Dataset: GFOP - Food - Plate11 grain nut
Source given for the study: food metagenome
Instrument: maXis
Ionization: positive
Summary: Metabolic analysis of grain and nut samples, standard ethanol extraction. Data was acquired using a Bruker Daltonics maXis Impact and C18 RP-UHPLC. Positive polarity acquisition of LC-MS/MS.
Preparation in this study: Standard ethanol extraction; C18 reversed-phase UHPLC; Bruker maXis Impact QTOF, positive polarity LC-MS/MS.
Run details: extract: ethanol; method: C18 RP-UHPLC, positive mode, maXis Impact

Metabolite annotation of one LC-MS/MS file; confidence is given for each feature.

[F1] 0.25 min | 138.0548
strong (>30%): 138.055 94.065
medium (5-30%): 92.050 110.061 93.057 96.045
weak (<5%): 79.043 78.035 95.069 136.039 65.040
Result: Ion formula C7H8NO2+; adduct and structure open. Class: Pyridines and derivatives. (p = 1.00).
Annotated peaks: 79.043 = C5H5N+• | 92.050 = C6H6N+ loss of CH2O2 | 93.057 = C6H7N+• | 94.065 = C6H8N+ loss of CO2 | 96.045 = C5H6NO+ loss of C2H2O | 110.061 = C6H8NO+ loss of CO | 138.055 = precursor

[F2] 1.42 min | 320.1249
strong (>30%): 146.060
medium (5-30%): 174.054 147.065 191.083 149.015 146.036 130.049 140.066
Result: Likely formula C15H17N3O5 ([M+H]+, ion C15H18N3O5+). (p = 0.98).
Annotated peaks: 146.060 = C9H8NO+ | 191.083 = C10H11N2O2+
Ranked candidates for C15H17N3O5 [M+H]+: NC(=O)CCC(NC(=O)CC1C(=O)Nc2ccccc21)C(=O)O (in silico), p=0.15 | other, p=0.85

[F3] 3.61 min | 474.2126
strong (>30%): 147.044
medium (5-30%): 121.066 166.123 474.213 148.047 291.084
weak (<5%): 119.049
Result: Likely formula C25H31NO8 ([M+H]+, ion C25H32NO8+). Class: Cinnamic acids and derivatives. (p = 0.91).
Annotated peaks: 119.049 = C8H7O+ | 121.066 = C8H9O+ | 147.044 = C9H7O2+ | 166.123 = C10H16NO+ | 474.213 = precursor
Ranked candidates for C25H31NO8 [M+H]+: CN(C)CCc1ccc(OC2OC(COC(=O)C=Cc3ccc(O)cc3)C(O)C(O)C2O)cc1 (in silico), p=0.19 | other, p=0.81

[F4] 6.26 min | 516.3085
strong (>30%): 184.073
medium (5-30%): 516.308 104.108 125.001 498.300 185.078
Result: [M+H]+ of LPC 18:4, C26H46NO7P (rule-based lipid annotation).
Annotated peaks: 104.108 = C5H14NO+ | 125.001 = C2H6O4P+ | 184.073 = C5H15NO4P+ | 498.300 = C26H45NO6P+ loss of H2O | 516.308 = precursor

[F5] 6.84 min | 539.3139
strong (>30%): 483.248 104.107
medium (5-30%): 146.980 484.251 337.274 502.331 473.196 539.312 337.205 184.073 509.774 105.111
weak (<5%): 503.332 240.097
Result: Unassigned.

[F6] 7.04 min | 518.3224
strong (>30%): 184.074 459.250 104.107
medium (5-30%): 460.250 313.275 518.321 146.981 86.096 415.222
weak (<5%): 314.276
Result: Ion formula C24H50NNaO7P+; adduct and structure open. Class: Glycerophospholipids. (p = 1.00).
Annotated peaks: 86.096 = C5H12N+ | 104.107 = C5H14NO+ | 313.275 = C19H37O3+ | 415.222 = C19H37NaO6P+ | 459.250 = C21H41NaO7P+ loss of C3H9N | 518.321 = precursor

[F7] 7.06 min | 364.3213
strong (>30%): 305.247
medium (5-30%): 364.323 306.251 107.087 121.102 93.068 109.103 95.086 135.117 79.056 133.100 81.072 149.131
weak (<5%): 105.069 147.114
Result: Likely formula C23H42NO2 ([M]+, ion C23H42NO2+). Class: Organonitrogen compounds. (p = 0.96).
Annotated peaks: 95.086 = C7H11+ | 105.069 = C8H9+ | 107.087 = C8H11+ | 121.102 = C9H13+ | 135.117 = C10H15+ | 305.247 = C20H33O2+ loss of C3H9N | 364.323 = precursor

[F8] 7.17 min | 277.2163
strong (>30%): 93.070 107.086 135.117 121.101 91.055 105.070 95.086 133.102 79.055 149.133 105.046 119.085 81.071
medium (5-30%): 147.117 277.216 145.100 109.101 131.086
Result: Ion formula C18H29O2+; adduct and structure open. (p = 1.00).
Annotated peaks: 79.055 = C6H7+ | 81.071 = C6H9+ | 91.055 = C7H7+ | 93.070 = C7H9+ | 95.086 = C7H11+ | 105.070 = C8H9+ | 107.086 = C8H11+ | 109.101 = C8H13+ | 119.085 = C9H11+ | 121.101 = C9H13+ | 131.086 = C10H11+ | 133.102 = C10H13+ | 135.117 = C10H15+ | 147.117 = C11H15+ | 149.133 = C11H17+ | 277.216 = precursor

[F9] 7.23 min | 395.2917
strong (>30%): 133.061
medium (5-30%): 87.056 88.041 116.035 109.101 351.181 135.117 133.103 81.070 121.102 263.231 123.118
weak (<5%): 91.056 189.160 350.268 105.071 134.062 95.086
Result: [M+H]+ of C22H38N2O4. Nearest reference: FA 18:2 amide of asparagine; the fit is partial. Class: N-acyl amide.
Annotated peaks: 81.070 = C6H9+ | 87.056 = C3H7N2O+ | 95.086 = C7H11+ | 109.101 = C8H13+ | 116.035 = C4H6NO3+ | 121.102 = C9H13+ | 123.118 = C9H15+ | 133.061 = C4H9N2O3+ | 133.103 = C10H13+ | 135.117 = C10H15+ | 189.160 = C9H21N2O2+

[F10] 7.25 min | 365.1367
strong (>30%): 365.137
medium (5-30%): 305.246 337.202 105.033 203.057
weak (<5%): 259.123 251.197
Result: No confident match or formula.

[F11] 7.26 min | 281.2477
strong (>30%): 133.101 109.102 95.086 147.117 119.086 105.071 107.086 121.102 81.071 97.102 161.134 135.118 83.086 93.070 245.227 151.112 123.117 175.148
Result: Ion formula C18H33O2+; adduct and structure open. Class: Fatty Acyls. (p = 1.00).
Annotated peaks: 81.071 = C6H9+ | 83.086 = C6H11+ | 93.070 = C7H9+ | 95.086 = C7H11+ | 97.102 = C7H13+ | 105.071 = C8H9+ | 107.086 = C8H11+ | 109.102 = C8H13+ | 119.086 = C9H11+ | 121.102 = C9H13+ | 123.117 = C9H15+ | 133.101 = C10H13+ | 135.118 = C10H15+ | 147.117 = C11H15+ | 151.112 = C10H15O+ | 245.227 = C18H29+ loss of 2 H2O

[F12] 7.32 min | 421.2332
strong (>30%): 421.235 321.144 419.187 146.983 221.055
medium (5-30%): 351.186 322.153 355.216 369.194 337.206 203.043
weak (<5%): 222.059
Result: Likely formula C18H39O7P ([M+Na]+, ion C18H39NaO7P+). Class: Organic phosphoric acids and derivatives. (p = 0.95).
Annotated peaks: 146.983 = C2H5NaO4P+ | 221.055 = C6H15NaO5P+ | 321.144 = C12H27NaO6P+ | 421.235 = precursor
Ranked candidates for C18H39O7P [M+Na]+: Tri(butoxyethyl)phosphate, CCCCOCCOP(=O)(OCCOCCCC)OCCOCCCC, p=0.16 | other, p=0.84

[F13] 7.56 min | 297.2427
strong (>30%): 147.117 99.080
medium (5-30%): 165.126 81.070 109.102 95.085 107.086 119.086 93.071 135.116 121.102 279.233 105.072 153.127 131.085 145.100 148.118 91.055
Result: Ion formula C18H33O3+; adduct and structure open. (p = 1.00).
Annotated peaks: 81.070 = C6H9+ | 91.055 = C7H7+ | 93.071 = C7H9+ | 95.085 = C7H11+ | 99.080 = C6H11O+ | 107.086 = C8H11+ | 109.102 = C8H13+ | 119.086 = C9H11+ | 121.102 = C9H13+ | 147.117 = C11H15+ | 153.127 = C10H17O+ | 279.233 = C18H31O2+ loss of H2O

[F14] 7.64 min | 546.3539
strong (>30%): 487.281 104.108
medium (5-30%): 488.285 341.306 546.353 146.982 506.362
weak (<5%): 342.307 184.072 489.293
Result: [M+Na]+ of C26H54NO7P. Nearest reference: LPC 18:0; the fit is partial. Compound class: lysophosphatidylcholine.
Annotated peaks: 104.108 = C5H14NO+ | 146.982 = C2H5NaO4P+ | 341.306 = C21H41O3+ | 487.281 = C23H45NaO7P+ loss of C3H9N | 546.353 = precursor

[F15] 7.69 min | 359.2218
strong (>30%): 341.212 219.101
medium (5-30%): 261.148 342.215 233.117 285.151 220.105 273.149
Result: Tentative: Cannabidiolic acid (C22H30O4, [M+H]+), C=C(C)C1CCC(C)=CC1c1c(O)cc(CCCCC)c(C(=O)O)c1O, or a close isomer. Belongs to Benzenoids > Benzene and substituted derivatives.
Annotated peaks: 219.101 = C13H15O3+ | 233.117 = C14H17O3+ | 261.148 = C16H21O3+ loss of C6H10O | 273.149 = C17H21O3+ loss of C5H10O | 285.151 = C18H21O3+ loss of C4H10O | 341.212 = C22H29O3+ loss of H2O

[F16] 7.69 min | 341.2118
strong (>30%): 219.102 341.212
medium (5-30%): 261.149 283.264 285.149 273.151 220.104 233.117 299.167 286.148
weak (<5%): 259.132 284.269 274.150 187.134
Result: Ion formula C22H29O3+; adduct and structure open. Class: Benzene and substituted derivatives. (p = 1.00).
Annotated peaks: 187.134 = C10H19O3+ | 219.102 = C13H15O3+ | 233.117 = C14H17O3+ | 259.132 = C16H19O3+ loss of C6H10 | 261.149 = C16H21O3+ loss of C6H8 | 273.151 = C17H21O3+ loss of C5H8 | 285.149 = C18H21O3+ loss of C4H8 | 341.212 = precursor

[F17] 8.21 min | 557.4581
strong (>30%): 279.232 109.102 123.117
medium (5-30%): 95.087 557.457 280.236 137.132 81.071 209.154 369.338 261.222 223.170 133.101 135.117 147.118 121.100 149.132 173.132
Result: Ion formula C36H61O4+; adduct and structure open. Class: Fatty Acyls. (p = 1.00).
Annotated peaks: 81.071 = C6H9+ | 95.087 = C7H11+ | 109.102 = C8H13+ | 123.117 = C9H15+ | 133.101 = C10H13+ | 135.117 = C10H15+ | 137.132 = C10H17+ | 173.132 = C13H17+ | 209.154 = C13H21O2+ | 223.170 = C14H23O2+ | 261.222 = C18H29O+ | 279.232 = C18H31O2+ | 369.338 = C23H45O3+ | 557.457 = precursor

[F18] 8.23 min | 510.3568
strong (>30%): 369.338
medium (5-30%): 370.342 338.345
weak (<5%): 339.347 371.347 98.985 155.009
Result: lysophosphatidylethanolamine; LPE 20:0; C25H52NO7P; [M+H]+.
Annotated peaks: 98.985 = H4O4P+ | 369.338 = C23H45O3+

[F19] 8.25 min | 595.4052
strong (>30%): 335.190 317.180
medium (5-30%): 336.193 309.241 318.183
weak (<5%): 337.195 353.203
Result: Unknown.

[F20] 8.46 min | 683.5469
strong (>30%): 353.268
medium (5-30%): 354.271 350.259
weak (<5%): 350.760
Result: Ion formula C38H76NaO8+; adduct and structure open. (p = 0.99)

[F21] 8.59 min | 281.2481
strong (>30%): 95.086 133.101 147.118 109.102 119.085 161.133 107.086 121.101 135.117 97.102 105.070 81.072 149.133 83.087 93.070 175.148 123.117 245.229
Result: Ion formula C18H33O2+; adduct and structure open. Class: Fatty Acyls. (p = 1.00).
Annotated peaks: 93.070 = C7H9+ | 95.086 = C7H11+ | 105.070 = C8H9+ | 107.086 = C8H11+ | 109.102 = C8H13+ | 119.085 = C9H11+ | 121.101 = C9H13+ | 123.117 = C9H15+ | 133.101 = C10H13+ | 135.117 = C10H15+ | 147.118 = C11H15+ | 149.133 = C11H17+

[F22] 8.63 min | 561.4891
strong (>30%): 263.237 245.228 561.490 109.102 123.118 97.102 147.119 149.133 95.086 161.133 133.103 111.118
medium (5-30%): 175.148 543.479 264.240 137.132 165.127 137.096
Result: Ion formula C36H65O4+; adduct and structure open. Class: Fatty Acyls. (p = 1.00).
Annotated peaks: 95.086 = C7H11+ | 97.102 = C7H13+ | 109.102 = C8H13+ | 111.118 = C8H15+ | 123.118 = C9H15+ | 137.096 = C9H13O+ | 137.132 = C10H17+ | 149.133 = C11H17+ | 161.133 = C12H17+ | 165.127 = C11H17O+ | 175.148 = C13H19+ | 245.228 = C18H29+ | 263.237 = C18H31O+ | 543.479 = C36H63O3+ loss of H2O | 561.490 = precursor

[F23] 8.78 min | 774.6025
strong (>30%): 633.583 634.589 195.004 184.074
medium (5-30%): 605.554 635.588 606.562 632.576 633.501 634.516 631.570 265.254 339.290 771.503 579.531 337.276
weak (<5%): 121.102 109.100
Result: Ion formula C43H85NO8P+; adduct and structure open. Class: Glycerophospholipids. (p = 0.99).
Annotated peaks: 121.102 = C9H13+ | 184.074 = C5H15NO4P+ | 265.254 = C18H33O+ | 337.276 = C21H37O3+ | 339.290 = C21H39O3+ | 631.570 = C41H75O4+ | 632.576 = C37H79NO4P+ | 633.583 = C41H77O4+ | 634.516 = C35H73NO6P+

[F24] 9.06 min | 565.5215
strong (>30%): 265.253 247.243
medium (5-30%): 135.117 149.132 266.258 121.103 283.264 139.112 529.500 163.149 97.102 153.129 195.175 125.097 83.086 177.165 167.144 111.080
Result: Ion formula C36H69O4+; adduct and structure open. Class: Fatty Acyls. (p = 1.00).
Annotated peaks: 83.086 = C6H11+ | 97.102 = C7H13+ | 111.080 = C7H11O+ | 125.097 = C8H13O+ | 135.117 = C10H15+ | 139.112 = C9H15O+ | 149.132 = C11H17+ | 153.129 = C10H17O+ | 163.149 = C12H19+ | 167.144 = C11H19O+ | 177.165 = C13H21+ | 195.175 = C13H23O+ | 247.243 = C18H31+ | 265.253 = C18H33O+ | 283.264 = C18H35O2+ | 529.500 = C36H65O2+ loss of 2 H2O

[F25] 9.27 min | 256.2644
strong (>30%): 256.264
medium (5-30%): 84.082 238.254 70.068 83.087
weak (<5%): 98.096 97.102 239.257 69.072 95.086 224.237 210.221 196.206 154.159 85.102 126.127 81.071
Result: Likely formula C16H33NO ([M+H]+, ion C16H34NO+). (p = 0.98).
Annotated peaks: 84.082 = C5H10N+ | 85.102 = C6H13+ | 95.086 = C7H11+ | 97.102 = C7H13+ | 98.096 = C6H12N+ | 126.127 = C8H16N+ | 154.159 = C10H20N+ | 196.206 = C13H26N+ loss of C3H8O | 210.221 = C14H28N+ loss of C2H6O | 224.237 = C15H30N+ loss of CH4O | 238.254 = C16H32N+ loss of H2O | 256.264 = precursor

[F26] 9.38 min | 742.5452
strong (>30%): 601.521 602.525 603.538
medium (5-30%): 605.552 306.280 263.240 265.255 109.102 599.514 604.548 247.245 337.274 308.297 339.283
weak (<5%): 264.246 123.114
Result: Likely formula C41H76NO8P ([M+H]+, ion C41H77NO8P+). Class: Glycerophospholipids. (p = 0.96).
Annotated peaks: 109.102 = C8H13+ | 265.255 = C18H33O+ | 306.280 = C20H36NO+ | 308.297 = C20H38NO+ | 337.274 = C21H37O3+ | 601.521 = C39H69O4+ | 603.538 = C39H71O4+ | 605.552 = C39H73O4+

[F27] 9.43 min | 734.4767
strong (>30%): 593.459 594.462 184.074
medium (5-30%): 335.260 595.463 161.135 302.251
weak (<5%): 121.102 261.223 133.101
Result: Ion formula C41H69NO8P+; adduct and structure open. Class: Glycerophospholipids. (p = 1.00).
Annotated peaks: 121.102 = C9H13+ | 133.101 = C10H13+ | 184.074 = C5H15NO4P+ | 261.223 = C18H29O+ | 335.260 = C21H35O3+ | 593.459 = C39H61O4+

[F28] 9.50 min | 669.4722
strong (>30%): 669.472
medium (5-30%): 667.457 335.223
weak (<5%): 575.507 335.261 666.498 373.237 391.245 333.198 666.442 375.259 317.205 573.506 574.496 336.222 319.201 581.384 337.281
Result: Unassigned.

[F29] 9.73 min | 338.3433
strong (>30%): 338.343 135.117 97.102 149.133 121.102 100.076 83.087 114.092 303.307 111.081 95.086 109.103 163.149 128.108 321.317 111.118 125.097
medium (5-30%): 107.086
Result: [M+H]+ of FA 22:1 amide, C22H43NO; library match, given at the level the spectrum supports. Compound class: fatty acid amide.
Annotated peaks: 95.086 = C7H11+ | 97.102 = C7H13+ | 100.076 = C5H10NO+ | 107.086 = C8H11+ | 111.081 = C7H11O+ | 111.118 = C8H15+ | 114.092 = C6H12NO+ | 121.102 = C9H13+ | 125.097 = C8H13O+ | 128.108 = C7H14NO+ | 135.117 = C10H15+ | 149.133 = C11H17+ | 163.149 = C12H19+ | 303.307 = C22H39+ loss of H2O + NH3 | 321.317 = C22H41O+ loss of NH3 | 338.343 = precursor
